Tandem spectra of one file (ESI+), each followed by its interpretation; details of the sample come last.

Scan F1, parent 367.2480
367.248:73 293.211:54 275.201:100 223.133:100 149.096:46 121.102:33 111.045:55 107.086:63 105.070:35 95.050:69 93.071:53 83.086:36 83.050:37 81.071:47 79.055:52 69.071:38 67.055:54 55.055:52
Composition C21H35O5+; not identified further. Confidence 0.99. Collision energy 27.5.
Annotated peaks: 55.055 C4H7+; 67.055 C5H7+; 69.071 C5H9+; 79.055 C6H7+; 81.071 C6H9+; 83.050 C5H7O+; 83.086 C6H11+; 93.071 C7H9+; 95.050 C6H7O+; 105.070 C8H9+; 107.086 C8H11+; 111.045 C6H7O2+; 121.102 C9H13+; 149.096 C10H13O+; 223.133 C13H19O3+; 275.201 C18H27O2+ loss of C3H8O3; 293.211 C18H29O3+ loss of C3H6O2; 367.248 precursor

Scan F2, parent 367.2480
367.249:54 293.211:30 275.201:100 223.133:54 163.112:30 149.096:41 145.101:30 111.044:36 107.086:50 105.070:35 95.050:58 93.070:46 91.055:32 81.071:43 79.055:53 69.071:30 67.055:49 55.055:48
Composition C21H35O5+; not identified further. Confidence 0.99. Collision energy 27.5.
Annotated peaks: 55.055 C4H7+; 67.055 C5H7+; 69.071 C5H9+; 79.055 C6H7+; 81.071 C6H9+; 91.055 C7H7+; 93.070 C7H9+; 95.050 C6H7O+; 105.070 C8H9+; 107.086 C8H11+; 111.044 C6H7O2+; 145.101 C11H13+; 149.096 C10H13O+; 163.112 C11H15O+; 223.133 C13H19O3+; 275.201 C18H27O2+ loss of C3H8O3; 293.211 C18H29O3+ loss of C3H6O2; 367.249 precursor

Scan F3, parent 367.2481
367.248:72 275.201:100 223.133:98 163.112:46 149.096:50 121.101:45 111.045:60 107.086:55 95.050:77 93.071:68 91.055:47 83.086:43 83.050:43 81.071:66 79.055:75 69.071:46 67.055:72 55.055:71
Composition C21H35O5+; not identified further. Confidence 0.99. Collision energy 27.5.
Annotated peaks: 55.055 C4H7+; 67.055 C5H7+; 69.071 C5H9+; 79.055 C6H7+; 81.071 C6H9+; 83.050 C5H7O+; 83.086 C6H11+; 91.055 C7H7+; 93.071 C7H9+; 95.050 C6H7O+; 107.086 C8H11+; 111.045 C6H7O2+; 121.101 C9H13+; 149.096 C10H13O+; 163.112 C11H15O+; 223.133 C13H19O3+; 275.201 C18H27O2+ loss of C3H8O3; 367.248 precursor

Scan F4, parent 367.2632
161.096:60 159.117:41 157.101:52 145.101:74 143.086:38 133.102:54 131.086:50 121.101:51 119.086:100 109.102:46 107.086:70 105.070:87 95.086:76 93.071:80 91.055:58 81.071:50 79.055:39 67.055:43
Composition C25H35O2+; not identified further. Class: Prenol lipids. Confidence 0.99. Collision energy 27.5.
Annotated peaks: 67.055 C5H7+; 79.055 C6H7+; 81.071 C6H9+; 91.055 C7H7+; 93.071 C7H9+; 95.086 C7H11+; 105.070 C8H9+; 107.086 C8H11+; 109.102 C8H13+; 119.086 C9H11+; 121.101 C9H13+; 131.086 C10H11+; 133.102 C10H13+; 143.086 C11H11+; 145.101 C11H13+; 157.101 C12H13+; 159.117 C12H15+; 161.096 C11H13O+

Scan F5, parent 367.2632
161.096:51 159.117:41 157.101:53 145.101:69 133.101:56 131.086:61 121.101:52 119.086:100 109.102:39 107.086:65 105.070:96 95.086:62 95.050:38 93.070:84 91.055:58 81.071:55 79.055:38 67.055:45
Composition C25H35O2+; not identified further. Confidence 0.99. Collision energy 27.5.
Candidates, with the chance of each: CC(C=O)=CC=CC=C(C)C=CC=C(C)C=CC1C(C)=CC(O)CC1(C)C as [M+H]+: 0.19; CC(C=O)=CC=CC=C(C)C=CC=C(C)C=CC1(O)C(C)(C)CCCC1(C)O as [M+H-H2O]+: 0.08; not listed: 0.73
Annotated peaks: 67.055 C5H7+; 79.055 C6H7+; 81.071 C6H9+; 91.055 C7H7+; 93.070 C7H9+; 95.050 C6H7O+; 95.086 C7H11+; 105.070 C8H9+; 107.086 C8H11+; 109.102 C8H13+; 119.086 C9H11+; 121.101 C9H13+; 131.086 C10H11+; 133.101 C10H13+; 145.101 C11H13+; 157.101 C12H13+; 159.117 C12H15+; 161.096 C11H13O+

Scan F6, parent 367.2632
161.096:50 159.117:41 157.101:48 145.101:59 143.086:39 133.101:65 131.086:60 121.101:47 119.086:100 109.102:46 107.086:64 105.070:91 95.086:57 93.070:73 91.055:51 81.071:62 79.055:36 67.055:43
Composition C25H35O2+; not identified further. Class: Prenol lipids. Confidence 0.99. Collision energy 27.5.
Annotated peaks: 67.055 C5H7+; 79.055 C6H7+; 81.071 C6H9+; 91.055 C7H7+; 93.070 C7H9+; 95.086 C7H11+; 105.070 C8H9+; 107.086 C8H11+; 109.102 C8H13+; 119.086 C9H11+; 121.101 C9H13+; 131.086 C10H11+; 133.101 C10H13+; 143.086 C11H11+; 145.101 C11H13+; 157.101 C12H13+; 159.117 C12H15+; 161.096 C11H13O+

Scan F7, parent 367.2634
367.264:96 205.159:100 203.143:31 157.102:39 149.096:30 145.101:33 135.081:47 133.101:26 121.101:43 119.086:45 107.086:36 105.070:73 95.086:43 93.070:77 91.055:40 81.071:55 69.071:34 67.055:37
Composition C25H35O2+; not identified further. Confidence 1.00. Collision energy 27.5.
Candidates, with the chance of each: CC(C=O)=CC=CC=C(C)C=CC=C(C)C=CC1(O)C(C)(C)CCCC1(C)O as [M+H-H2O]+: 0.20; CC(C=O)=CC=CC=C(C)C=CC=C(C)C1C=C2C(C)(C)CCCC2(C)O1 as [M+H]+: 0.08; 3-hydroxy-12'-apo-beta-carotenal, CC(C=O)=CC=CC=C(C)C=CC=C(C)C=CC1=C(C)CC(O)CC1(C)C as [M+H]+: 0.03; not listed: 0.69
Annotated peaks: 67.055 C5H7+; 69.071 C5H9+; 81.071 C6H9+; 91.055 C7H7+; 93.070 C7H9+; 95.086 C7H11+; 105.070 C8H9+; 107.086 C8H11+; 119.086 C9H11+; 121.101 C9H13+; 133.101 C10H13+; 135.081 C9H11O+; 145.101 C11H13+; 149.096 C10H13O+; 157.102 C12H13+; 203.143 C14H19O+; 205.159 C14H21O+; 367.264 precursor

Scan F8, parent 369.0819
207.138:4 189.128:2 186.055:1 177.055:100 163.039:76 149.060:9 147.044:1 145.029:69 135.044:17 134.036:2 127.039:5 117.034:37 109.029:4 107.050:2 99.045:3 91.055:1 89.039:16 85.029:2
Ion C16H17O10+, likely [M+H]+ of C16H16O10; structure open. Confidence 0.88. Collision energy 27.5.
Annotated peaks: 89.039 C7H5+; 117.034 C8H5O+; 127.039 C6H7O3+; 135.044 C8H7O2+; 145.029 C9H5O2+; 149.060 C9H9O2+; 163.039 C9H7O3+; 177.055 C10H9O3+

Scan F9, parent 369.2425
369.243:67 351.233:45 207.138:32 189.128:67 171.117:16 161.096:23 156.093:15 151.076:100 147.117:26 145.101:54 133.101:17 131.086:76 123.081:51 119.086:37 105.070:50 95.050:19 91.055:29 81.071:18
Composition C24H33O3+; not identified further. Confidence 0.99. Collision energy 27.5.
Annotated peaks: 81.071 C6H9+; 91.055 C7H7+; 95.050 C6H7O+; 105.070 C8H9+; 119.086 C9H11+; 123.081 C8H11O+; 131.086 C10H11+; 133.101 C10H13+; 145.101 C11H13+; 147.117 C11H15+; 151.076 C9H11O2+; 156.093 C12H12+•; 161.096 C11H13O+; 171.117 C13H15+; 189.128 C13H17O+; 207.138 C13H19O2+; 351.233 C24H31O2+ loss of H2O; 369.243 precursor

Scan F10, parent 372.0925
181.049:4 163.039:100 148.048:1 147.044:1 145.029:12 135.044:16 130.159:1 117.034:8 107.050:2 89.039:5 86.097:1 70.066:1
Composition C15H18NO10+; not identified further. Confidence 1.00. Collision energy 27.5.
Annotated peaks: 89.039 C7H5+; 117.034 C8H5O+; 135.044 C8H7O2+; 145.029 C9H5O2+; 163.039 C9H7O3+; 181.049 C9H9O4+

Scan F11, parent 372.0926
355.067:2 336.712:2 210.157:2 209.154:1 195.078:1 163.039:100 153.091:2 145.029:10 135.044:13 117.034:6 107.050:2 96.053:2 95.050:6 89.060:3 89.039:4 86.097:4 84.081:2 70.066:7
Composition C15H18NO10+; not identified further. Confidence 1.00. Collision energy 27.5.
Annotated peaks: 89.039 C7H5+; 95.050 C6H7O+; 117.034 C8H5O+; 135.044 C8H7O2+; 145.029 C9H5O2+; 163.039 C9H7O3+

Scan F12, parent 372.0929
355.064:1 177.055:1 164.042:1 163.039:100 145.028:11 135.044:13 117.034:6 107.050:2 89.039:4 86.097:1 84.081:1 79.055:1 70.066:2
Composition C15H18NO10+; not identified further. Confidence 1.00. Collision energy 27.5.
Annotated peaks: 89.039 C7H5+; 117.034 C8H5O+; 135.044 C8H7O2+; 145.028 C9H5O2+; 163.039 C9H7O3+

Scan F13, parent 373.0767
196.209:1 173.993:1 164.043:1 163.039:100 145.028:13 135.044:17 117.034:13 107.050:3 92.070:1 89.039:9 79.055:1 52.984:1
Ion C15H17O11+, likely [M+H]+ of C15H16O11; structure open. Confidence 0.95. Collision energy 27.5.
Candidates for C15H16O11 [M+H]+, with the chance of each: 2-O-caffeoylglucaric acid, O=C(C=Cc1ccc(O)c(O)c1)OC(C(=O)O)C(O)C(O)C(O)C(=O)O: 0.10; 2-caffeoylaltraric acid, O=C(O)C(O)C(O)C(O)C(O)(C(=O)O)C(=O)C=Cc1ccc(O)c(O)c1: 0.04; O=C(C=Cc1ccc(O)c(O)c1)OC(=O)C(O)C(O)C(O)C(O)C(=O)O: 0.04; not listed: 0.82
Annotated peaks: 89.039 C7H5+; 117.034 C8H5O+; 135.044 C8H7O2+; 145.028 C9H5O2+; 163.039 C9H7O3+

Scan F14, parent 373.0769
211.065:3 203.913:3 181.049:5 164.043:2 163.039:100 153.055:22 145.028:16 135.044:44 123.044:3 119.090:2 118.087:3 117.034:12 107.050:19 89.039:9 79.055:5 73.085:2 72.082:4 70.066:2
Ion C15H17O11+, likely [M+H]+ of C15H16O11; structure open. Confidence 0.95. Collision energy 27.5.
Candidates for C15H16O11 [M+H]+, with the chance of each: 2-O-caffeoylglucaric acid, O=C(C=Cc1ccc(O)c(O)c1)OC(C(=O)O)C(O)C(O)C(O)C(=O)O: 0.10; 2-caffeoylaltraric acid, O=C(O)C(O)C(O)C(O)C(O)(C(=O)O)C(=O)C=Cc1ccc(O)c(O)c1: 0.04; O=C(C=Cc1ccc(O)c(O)c1)OC(=O)C(O)C(O)C(O)C(O)C(=O)O: 0.04; not listed: 0.82
Annotated peaks: 79.055 C6H7+; 89.039 C7H5+; 107.050 C7H7O+; 117.034 C8H5O+; 135.044 C8H7O2+; 145.028 C9H5O2+; 153.055 C8H9O3+; 163.039 C9H7O3+; 181.049 C9H9O4+

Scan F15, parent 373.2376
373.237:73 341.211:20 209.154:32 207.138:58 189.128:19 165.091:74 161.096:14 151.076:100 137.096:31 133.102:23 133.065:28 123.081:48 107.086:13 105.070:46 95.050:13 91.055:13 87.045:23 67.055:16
Composition C23H33O4+; not identified further. Confidence 0.99. Collision energy 27.5.
Annotated peaks: 67.055 C5H7+; 87.045 C4H7O2+; 91.055 C7H7+; 95.050 C6H7O+; 105.070 C8H9+; 107.086 C8H11+; 123.081 C8H11O+; 133.065 C9H9O+; 133.102 C10H13+; 137.096 C9H13O+; 151.076 C9H11O2+; 161.096 C11H13O+; 165.091 C10H13O2+; 189.128 C13H17O+; 207.138 C13H19O2+; 209.154 C13H21O2+; 341.211 C22H29O3+ loss of CH4O; 373.237 precursor

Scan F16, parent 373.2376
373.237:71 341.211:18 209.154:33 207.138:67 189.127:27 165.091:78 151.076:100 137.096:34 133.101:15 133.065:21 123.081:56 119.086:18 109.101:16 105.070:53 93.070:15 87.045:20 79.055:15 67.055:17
Composition C23H33O4+; not identified further. Confidence 0.99. Collision energy 27.5.
Annotated peaks: 67.055 C5H7+; 79.055 C6H7+; 87.045 C4H7O2+; 93.070 C7H9+; 105.070 C8H9+; 109.101 C8H13+; 119.086 C9H11+; 123.081 C8H11O+; 133.065 C9H9O+; 133.101 C10H13+; 137.096 C9H13O+; 151.076 C9H11O2+; 165.091 C10H13O2+; 189.127 C13H17O+; 207.138 C13H19O2+; 209.154 C13H21O2+; 373.237 precursor

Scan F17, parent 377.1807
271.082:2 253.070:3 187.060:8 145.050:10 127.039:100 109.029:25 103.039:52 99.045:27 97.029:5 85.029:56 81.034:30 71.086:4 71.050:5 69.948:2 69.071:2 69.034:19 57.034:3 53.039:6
Composition C17H29O9+; not identified further. Confidence 0.93. Collision energy 27.5.
Candidates for C17H30O10 [M+H-H2O]+, with the chance of each: CCCC(C)OC1OC(COC(=O)CC(C)(O)CC(=O)O)C(O)C(O)C1O: 0.11; not listed: 0.89
Annotated peaks: 53.039 C4H5+; 69.034 C4H5O+; 71.050 C4H7O+; 81.034 C5H5O+; 85.029 C4H5O2+; 97.029 C5H5O2+; 99.045 C5H7O2+; 103.039 C4H7O3+; 109.029 C6H5O2+; 127.039 C6H7O3+; 145.050 C6H9O4+; 187.060 C8H11O5+

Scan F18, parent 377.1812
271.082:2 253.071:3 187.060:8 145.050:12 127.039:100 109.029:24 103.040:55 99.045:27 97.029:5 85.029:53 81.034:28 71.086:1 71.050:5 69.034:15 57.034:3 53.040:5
Composition C17H29O9+; not identified further. Confidence 0.93. Collision energy 27.5.
Candidates for C17H30O10 [M+H-H2O]+, with the chance of each: CCCC(C)OC1OC(COC(=O)CC(C)(O)CC(=O)O)C(O)C(O)C1O: 0.11; not listed: 0.89
Annotated peaks: 53.040 C4H5+; 69.034 C4H5O+; 71.050 C4H7O+; 81.034 C5H5O+; 85.029 C4H5O2+; 97.029 C5H5O2+; 99.045 C5H7O2+; 103.040 C4H7O3+; 109.029 C6H5O2+; 127.039 C6H7O3+; 145.050 C6H9O4+; 187.060 C8H11O5+

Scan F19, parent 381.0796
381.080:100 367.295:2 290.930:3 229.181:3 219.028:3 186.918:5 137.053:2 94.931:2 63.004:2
Not annotated. Collision energy 27.5.

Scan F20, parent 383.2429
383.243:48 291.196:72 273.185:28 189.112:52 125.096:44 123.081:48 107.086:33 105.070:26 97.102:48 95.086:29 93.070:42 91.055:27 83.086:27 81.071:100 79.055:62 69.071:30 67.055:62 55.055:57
Composition C21H35O6+; not identified further. Confidence 1.00. Collision energy 27.5.
Annotated peaks: 55.055 C4H7+; 67.055 C5H7+; 69.071 C5H9+; 79.055 C6H7+; 81.071 C6H9+; 83.086 C6H11+; 91.055 C7H7+; 93.070 C7H9+; 95.086 C7H11+; 97.102 C7H13+; 105.070 C8H9+; 107.086 C8H11+; 123.081 C8H11O+; 125.096 C8H13O+; 189.112 C9H17O4+; 273.185 C18H25O2+; 291.196 C18H27O3+ loss of C3H8O3; 383.243 precursor

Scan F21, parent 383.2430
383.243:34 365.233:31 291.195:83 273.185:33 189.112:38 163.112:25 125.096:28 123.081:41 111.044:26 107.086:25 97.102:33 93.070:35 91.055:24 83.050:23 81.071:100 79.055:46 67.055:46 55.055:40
Composition C21H35O6+; not identified further. Confidence 1.00. Collision energy 27.5.
Annotated peaks: 55.055 C4H7+; 67.055 C5H7+; 79.055 C6H7+; 81.071 C6H9+; 83.050 C5H7O+; 91.055 C7H7+; 93.070 C7H9+; 97.102 C7H13+; 107.086 C8H11+; 111.044 C6H7O2+; 123.081 C8H11O+; 125.096 C8H13O+; 163.112 C11H15O+; 189.112 C9H17O4+; 273.185 C18H25O2+; 291.195 C18H27O3+ loss of C3H8O3; 365.233 C21H33O5+ loss of H2O; 383.243 precursor

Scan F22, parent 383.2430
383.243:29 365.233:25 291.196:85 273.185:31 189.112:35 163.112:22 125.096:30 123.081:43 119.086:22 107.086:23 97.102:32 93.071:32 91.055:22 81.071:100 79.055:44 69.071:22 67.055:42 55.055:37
Composition C21H35O6+; not identified further. Confidence 1.00. Collision energy 27.5.
Annotated peaks: 55.055 C4H7+; 67.055 C5H7+; 69.071 C5H9+; 79.055 C6H7+; 81.071 C6H9+; 91.055 C7H7+; 93.071 C7H9+; 97.102 C7H13+; 107.086 C8H11+; 119.086 C9H11+; 123.081 C8H11O+; 125.096 C8H13O+; 163.112 C11H15O+; 189.112 C9H17O4+; 273.185 C18H25O2+; 291.196 C18H27O3+ loss of C3H8O3; 365.233 C21H33O5+ loss of H2O; 383.243 precursor

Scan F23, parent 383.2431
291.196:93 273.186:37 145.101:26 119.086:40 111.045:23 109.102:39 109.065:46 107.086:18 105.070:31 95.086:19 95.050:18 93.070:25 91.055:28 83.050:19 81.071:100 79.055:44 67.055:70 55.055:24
Composition C21H35O6+; not identified further. Confidence 1.00. Collision energy 27.5.
Annotated peaks: 55.055 C4H7+; 67.055 C5H7+; 79.055 C6H7+; 81.071 C6H9+; 83.050 C5H7O+; 91.055 C7H7+; 93.070 C7H9+; 95.050 C6H7O+; 95.086 C7H11+; 105.070 C8H9+; 107.086 C8H11+; 109.065 C7H9O+; 109.102 C8H13+; 111.045 C6H7O2+; 119.086 C9H11+; 145.101 C11H13+; 273.186 C18H25O2+; 291.196 C18H27O3+ loss of C3H8O3

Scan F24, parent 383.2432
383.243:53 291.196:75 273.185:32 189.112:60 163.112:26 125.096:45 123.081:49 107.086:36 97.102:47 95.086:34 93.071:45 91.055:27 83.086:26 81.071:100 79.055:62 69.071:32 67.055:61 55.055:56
Composition C21H35O6+; not identified further. Confidence 1.00. Collision energy 27.5.
Annotated peaks: 55.055 C4H7+; 67.055 C5H7+; 69.071 C5H9+; 79.055 C6H7+; 81.071 C6H9+; 83.086 C6H11+; 91.055 C7H7+; 93.071 C7H9+; 95.086 C7H11+; 97.102 C7H13+; 107.086 C8H11+; 123.081 C8H11O+; 125.096 C8H13O+; 163.112 C11H15O+; 189.112 C9H17O4+; 273.185 C18H25O2+; 291.196 C18H27O3+ loss of C3H8O3; 383.243 precursor

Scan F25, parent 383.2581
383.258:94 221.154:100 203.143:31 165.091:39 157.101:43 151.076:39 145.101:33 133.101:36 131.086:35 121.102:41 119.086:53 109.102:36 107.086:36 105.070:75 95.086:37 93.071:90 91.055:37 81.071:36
Level 3: related to the [M+H-H2O]+ ion of 5-[2-(furan-3-yl)ethyl]-8-hydroxy-5,6,8a-trimethyl-3,4,4a,6,7,8-hexahydronaphthalene-1-carboxylic acid, CC1CC(O)C2(C)C(C(=O)O)=CCCC2C1(C)CCc1ccoc1, with +C5H8 (+68.0626 Da). Ion formula C25H35O3+. The scaffold is a hypothesis. Collision energy 27.5.
Annotated peaks: 81.071 C6H9+; 91.055 C7H7+; 93.071 C7H9+; 95.086 C7H11+; 105.070 C8H9+; 107.086 C8H11+; 109.102 C8H13+; 119.086 C9H11+; 121.102 C9H13+; 131.086 C10H11+; 133.101 C10H13+; 145.101 C11H13+; 157.101 C12H13+; 203.143 C14H19O+; 383.258 precursor

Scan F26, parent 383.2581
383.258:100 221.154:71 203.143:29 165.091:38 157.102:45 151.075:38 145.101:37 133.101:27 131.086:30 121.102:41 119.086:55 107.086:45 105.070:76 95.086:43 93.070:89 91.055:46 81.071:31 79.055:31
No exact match. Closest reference: 5-[2-(furan-3-yl)ethyl]-8-hydroxy-5,6,8a-trimethyl-3,4,4a,6,7,8-hexahydronaphthalene-1-carboxylic acid, CC1CC(O)C2(C)C(C(=O)O)=CCCC2C1(C)CCc1ccoc1 ([M+H-H2O]+ 315.1955), shifted by +68.0626 (+C5H8). Ion formula C25H35O3+. Treat the relationship as a lead only. Collision energy 27.5.
Annotated peaks: 79.055 C6H7+; 81.071 C6H9+; 91.055 C7H7+; 93.070 C7H9+; 95.086 C7H11+; 105.070 C8H9+; 107.086 C8H11+; 119.086 C9H11+; 121.102 C9H13+; 131.086 C10H11+; 133.101 C10H13+; 145.101 C11H13+; 157.102 C12H13+; 203.143 C14H19O+; 383.258 precursor

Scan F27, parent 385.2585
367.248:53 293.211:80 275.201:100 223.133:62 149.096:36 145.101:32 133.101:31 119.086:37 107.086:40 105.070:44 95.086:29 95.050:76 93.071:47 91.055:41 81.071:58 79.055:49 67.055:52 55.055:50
Composition C21H37O6+; not identified further. Confidence 1.00. Collision energy 27.5.
Annotated peaks: 55.055 C4H7+; 67.055 C5H7+; 79.055 C6H7+; 81.071 C6H9+; 91.055 C7H7+; 93.071 C7H9+; 95.050 C6H7O+; 95.086 C7H11+; 105.070 C8H9+; 107.086 C8H11+; 119.086 C9H11+; 133.101 C10H13+; 145.101 C11H13+; 149.096 C10H13O+; 223.133 C13H19O3+; 275.201 C18H27O2+; 293.211 C18H29O3+ loss of C3H8O3; 367.248 C21H35O5+ loss of H2O

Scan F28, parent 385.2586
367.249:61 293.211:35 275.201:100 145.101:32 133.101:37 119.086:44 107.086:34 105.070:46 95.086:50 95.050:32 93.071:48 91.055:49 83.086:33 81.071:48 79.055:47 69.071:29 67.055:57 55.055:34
Composition C21H37O6+; not identified further. Confidence 1.00. Collision energy 27.5.
Annotated peaks: 55.055 C4H7+; 67.055 C5H7+; 69.071 C5H9+; 79.055 C6H7+; 81.071 C6H9+; 83.086 C6H11+; 91.055 C7H7+; 93.071 C7H9+; 95.050 C6H7O+; 95.086 C7H11+; 105.070 C8H9+; 107.086 C8H11+; 119.086 C9H11+; 133.101 C10H13+; 145.101 C11H13+; 275.201 C18H27O2+; 293.211 C18H29O3+ loss of C3H8O3; 367.249 C21H35O5+ loss of H2O

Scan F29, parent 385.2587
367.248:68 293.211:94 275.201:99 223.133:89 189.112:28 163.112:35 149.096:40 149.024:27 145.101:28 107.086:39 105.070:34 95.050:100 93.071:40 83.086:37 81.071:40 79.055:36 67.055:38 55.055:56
Composition C21H37O6+; not identified further. Confidence 1.00. Collision energy 27.5.
Annotated peaks: 55.055 C4H7+; 67.055 C5H7+; 79.055 C6H7+; 81.071 C6H9+; 83.086 C6H11+; 93.071 C7H9+; 95.050 C6H7O+; 105.070 C8H9+; 107.086 C8H11+; 145.101 C11H13+; 149.024 C8H5O3+; 149.096 C10H13O+; 163.112 C11H15O+; 189.112 C9H17O4+; 223.133 C13H19O3+; 275.201 C18H27O2+; 293.211 C18H29O3+ loss of C3H8O3; 367.248 C21H35O5+ loss of H2O

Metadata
Source given for the study: Begonia cucullata
Acquired on: Q Exactive
Project: Reference metabolome of Begonia cucullata, several tissues, redundant spectra removed
